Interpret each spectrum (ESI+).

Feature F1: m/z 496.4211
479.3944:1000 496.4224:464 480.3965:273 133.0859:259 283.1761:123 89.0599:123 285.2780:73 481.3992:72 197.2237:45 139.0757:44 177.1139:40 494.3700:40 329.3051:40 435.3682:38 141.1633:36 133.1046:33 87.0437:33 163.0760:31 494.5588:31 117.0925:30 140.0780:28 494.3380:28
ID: Ion C26H58NO7+, likely [M+NH4]+ of C26H54O7; structure open. Class: Organooxygen compounds. Estimated probability 0.94. RT 7.7 min.
Peak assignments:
- 139.0757: C8H11O2+
- 283.1761: C12H27O7+
- 479.3944: C26H55O7+ (loss of NH3)
- 496.4224: C26H58NO7+ precursor
Structure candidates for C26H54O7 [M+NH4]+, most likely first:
- 3,6,9,12,15,18-Hexaoxadotriacontan-1-ol, CCCCCCCCCCCCCCOCCOCCOCCOCCOCCOCCO: 0.53
- not listed: 0.47

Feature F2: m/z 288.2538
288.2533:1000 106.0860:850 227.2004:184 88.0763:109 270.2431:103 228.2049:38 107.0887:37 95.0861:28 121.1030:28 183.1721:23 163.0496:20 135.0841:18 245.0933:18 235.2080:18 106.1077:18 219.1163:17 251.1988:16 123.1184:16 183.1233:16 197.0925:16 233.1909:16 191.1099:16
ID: [M+H]+ of C16H33NO3: Lauryl diethanolamide, CCCCCCCCCCCC(=O)N(CCO)CCO, or an isomer much like it. Class: Fatty Acyls. Estimated probability 0.94. RT 5.5 min.
Peak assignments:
- 88.0763: C4H10NO+
- 106.0860: C4H12NO2+
- 227.2004: C14H27O2+ (loss of C2H7NO)
- 270.2431: C16H32NO2+ (loss of H2O)
- 288.2533: C16H34NO3+ precursor
Structure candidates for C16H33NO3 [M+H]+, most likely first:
- Lauryl diethanolamide, CCCCCCCCCCCC(=O)N(CCO)CCO: 0.15
- not listed: 0.85

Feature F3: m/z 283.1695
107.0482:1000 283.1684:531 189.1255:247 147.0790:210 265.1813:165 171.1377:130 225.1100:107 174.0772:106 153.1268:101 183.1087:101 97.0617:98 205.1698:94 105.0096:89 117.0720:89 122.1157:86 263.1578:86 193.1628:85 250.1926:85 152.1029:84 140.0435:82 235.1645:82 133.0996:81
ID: The ion is C19H23O2+. Estimated probability 0.95. RT 4.7 min.
Peak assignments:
- 107.0482: C7H7O+
- 153.1268: C10H17O+
- 283.1684: C19H23O2+ precursor

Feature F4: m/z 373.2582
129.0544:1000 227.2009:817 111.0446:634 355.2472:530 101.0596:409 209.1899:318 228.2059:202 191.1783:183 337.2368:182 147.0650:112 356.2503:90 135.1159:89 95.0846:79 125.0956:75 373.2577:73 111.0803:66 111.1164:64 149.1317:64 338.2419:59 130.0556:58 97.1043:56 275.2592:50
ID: Ion C20H37O6+, likely [M+H]+ of C20H36O6; structure open. Class: Fatty Acyls. Estimated probability 0.94. RT 6.0 min.
Peak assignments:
- 95.0846: C7H11+
- 101.0596: C5H9O2+
- 111.0446: C6H7O2+
- 111.0803: C7H11O+
- 111.1164: C8H15+
- 125.0956: C8H13O+
- 129.0544: C6H9O3+
- 135.1159: C10H15+
- 147.0650: C6H11O4+
- 149.1317: C11H17+
- 191.1783: C14H23+
- 209.1899: C14H25O+
- 227.2009: C14H27O2+
- 275.2592: C16H35O3+ (loss of C4H2O3)
- 337.2368: C20H33O4+ (loss of 2 H2O)
- 355.2472: C20H35O5+ (loss of H2O)
- 373.2577: C20H37O6+ precursor

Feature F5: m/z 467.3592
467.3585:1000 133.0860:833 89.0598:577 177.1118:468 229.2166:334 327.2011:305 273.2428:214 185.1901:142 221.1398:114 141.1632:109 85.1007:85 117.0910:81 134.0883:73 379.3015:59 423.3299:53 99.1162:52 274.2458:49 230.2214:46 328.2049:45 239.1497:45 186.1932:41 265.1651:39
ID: Ion C24H51O8+, likely [M+H]+ of C24H50O8; structure open. Class: Organooxygen compounds. Estimated probability 0.94. RT 6.3 min.
Peak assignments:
- 85.1007: C6H13+
- 89.0598: C4H9O2+
- 99.1162: C7H15+
- 117.0910: C6H13O2+
- 133.0860: C6H13O3+
- 141.1632: C10H21+
- 177.1118: C8H17O4+
- 185.1901: C12H25O+
- 221.1398: C10H21O5+
- 229.2166: C14H29O2+
- 239.1497: C10H23O6+
- 265.1651: C12H25O6+
- 273.2428: C16H33O3+
- 327.2011: C14H31O8+
- 423.3299: C22H47O7+ (loss of C2H4O)
- 467.3585: C24H51O8+ precursor
Structure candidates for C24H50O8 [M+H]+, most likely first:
- CCCCCCCCCCOCCOCCOCCOCCOCCOCCOCCO: 0.30
- not listed: 0.70

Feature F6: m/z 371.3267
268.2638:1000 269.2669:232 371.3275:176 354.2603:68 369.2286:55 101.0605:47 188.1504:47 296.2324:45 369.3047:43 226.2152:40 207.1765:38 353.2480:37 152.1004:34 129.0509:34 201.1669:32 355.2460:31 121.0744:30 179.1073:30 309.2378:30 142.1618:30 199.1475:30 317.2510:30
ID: The ion is C21H43N2O3+. Estimated probability 0.92. RT 5.6 min.
Peak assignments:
- 101.0605: C5H9O2+
- 226.2152: C14H28NO+
- 268.2638: C17H34NO+
- 371.3275: C21H43N2O3+ precursor

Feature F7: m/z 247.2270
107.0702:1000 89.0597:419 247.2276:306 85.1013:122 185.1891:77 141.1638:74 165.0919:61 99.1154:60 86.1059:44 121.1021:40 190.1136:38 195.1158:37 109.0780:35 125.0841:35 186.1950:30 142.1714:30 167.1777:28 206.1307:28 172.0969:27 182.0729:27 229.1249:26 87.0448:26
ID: Ion C14H31O3+, likely [M+H]+ of C14H30O3; structure open. Class: Organooxygen compounds. Estimated probability 0.96. RT 6.2 min.
Peak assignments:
- 85.1013: C6H13+
- 107.0702: C4H11O3+
- 121.1021: C9H13+
- 141.1638: C10H21+
- 185.1891: C12H25O+ (loss of C2H6O2)
- 247.2276: C14H31O3+ precursor
Structure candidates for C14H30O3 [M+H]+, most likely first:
- 2-(2-decoxyethoxy)ethanol, CCCCCCCCCCOCCOCCO: 0.42
- not listed: 0.58

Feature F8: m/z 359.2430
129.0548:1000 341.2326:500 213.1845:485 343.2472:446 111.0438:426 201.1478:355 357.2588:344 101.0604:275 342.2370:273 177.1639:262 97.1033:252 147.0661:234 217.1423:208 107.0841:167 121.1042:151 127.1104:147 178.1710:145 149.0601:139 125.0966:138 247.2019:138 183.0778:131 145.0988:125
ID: Tentative composition C19H35O6+. Estimated probability 0.89. RT 5.7 min.
Peak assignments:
- 101.0604: C5H9O2+
- 111.0438: C6H7O2+
- 125.0966: C8H13O+
- 129.0548: C6H9O3+
- 147.0661: C6H11O4+
- 149.0601: C9H9O2+
- 177.1639: C13H21+
- 201.1478: C11H21O3+
- 213.1845: C13H25O2+
- 217.1423: C11H21O4+
- 341.2326: C19H33O5+ (loss of H2O)

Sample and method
Listed for the study as a whole: Homo sapiens, environmental samples
Mass spectrometer: maXis
Study design: Untargeted MS/MS of swabs from human skin (hand) and from surfaces in their homes (walls and floors of living room, bedroom, kitchen, bathroom) in Amazon cities. The design allows comparing body skin with house surfaces and surfaces between rooms and cities.
Preparation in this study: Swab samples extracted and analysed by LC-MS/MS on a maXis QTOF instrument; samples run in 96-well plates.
Material: house wall surface
Data set: Amazon skin and environmental samples
Accession: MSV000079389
